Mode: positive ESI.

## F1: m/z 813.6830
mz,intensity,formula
184.0726,248,C5H15NO4P+
628.5424,11,C37H75NO4P+
795.6577,24,
813.6820,999,precursor
-> [M+H]+ of SM 42:2;O2, C47H93N2O6P (rule-based lipid annotation). Sum composition; the individual chains are not resolved. Retention time: 456 s.

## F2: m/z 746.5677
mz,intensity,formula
184.0730,182,C5H15NO4P+
605.5483,999,C39H73O4+
-> Composition C41H81NO8P+; not identified further. Class: Glycerophospholipids. (p = 0.98). Retention time: 448 s.

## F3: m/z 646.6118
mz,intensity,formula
264.2683,394,C18H34N+
282.2786,61,C18H36NO+
610.5909,83,C42H76NO+ (2 H2O lost)
628.6033,999,C42H78NO2+ (H2O lost)
646.6168,251,precursor
-> Cer 18:1;O2/24:2, C42H79NO3, [M+H]+; ceramide by its class-specific fragments. Retention time: 491 s.

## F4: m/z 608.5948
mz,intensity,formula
250.2507,114,
252.2659,41,
264.2674,449,C18H34N+
572.5806,75,
590.5861,999,C39H76NO2+ (H2O lost)
608.5900,175,precursor
-> Likely formula C39H77NO3 ([M+H]+, ion C39H78NO3+). Class: Sphingolipids. (p = 0.98). Retention time: 498 s.

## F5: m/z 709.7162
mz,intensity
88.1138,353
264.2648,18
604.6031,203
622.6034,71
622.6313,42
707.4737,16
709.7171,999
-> Unassigned. Retention time: 512 s.

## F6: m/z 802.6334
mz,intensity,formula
184.0728,153,C5H15NO4P+
622.6066,73,
640.6149,116,
640.6504,39,
749.4631,29,
802.6322,999,precursor
-> phosphatidylcholine; PC 37:1; C45H88NO8P; [M+H]+. Sum composition; the individual chains are not resolved. Retention time: 461 s.

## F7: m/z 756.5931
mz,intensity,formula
322.3461,23,C22H44N+
335.3282,19,C23H43O+
337.2723,396,C21H37O3+
420.3214,215,C22H47NO4P+
460.2802,26,C23H43NO6P+
615.5704,124,C41H75O3+
756.5888,999,precursor
-> Likely formula C43H82NO7P ([M+H]+, ion C43H83NO7P+). Class: Glycerophospholipids. (p = 0.99). Retention time: 475 s.

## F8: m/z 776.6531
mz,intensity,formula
184.0740,221,C5H15NO4P+
355.0674,23,
371.0975,47,
386.2492,11,
464.2214,9,
635.6478,14,
716.4573,63,
716.4805,26,
716.5022,11,
741.2003,19,
776.6501,999,precursor
-> Lipid: PC O-36:0 (C44H90NO7P, [M+H]+). Sum composition; the individual chains are not resolved. Retention time: 495 s.

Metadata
Run type: pooled QC
Title: Metabolomics Workbench ST000663 - GNPS - Metabolic Syndrome Plasma Lipidomics
Tags: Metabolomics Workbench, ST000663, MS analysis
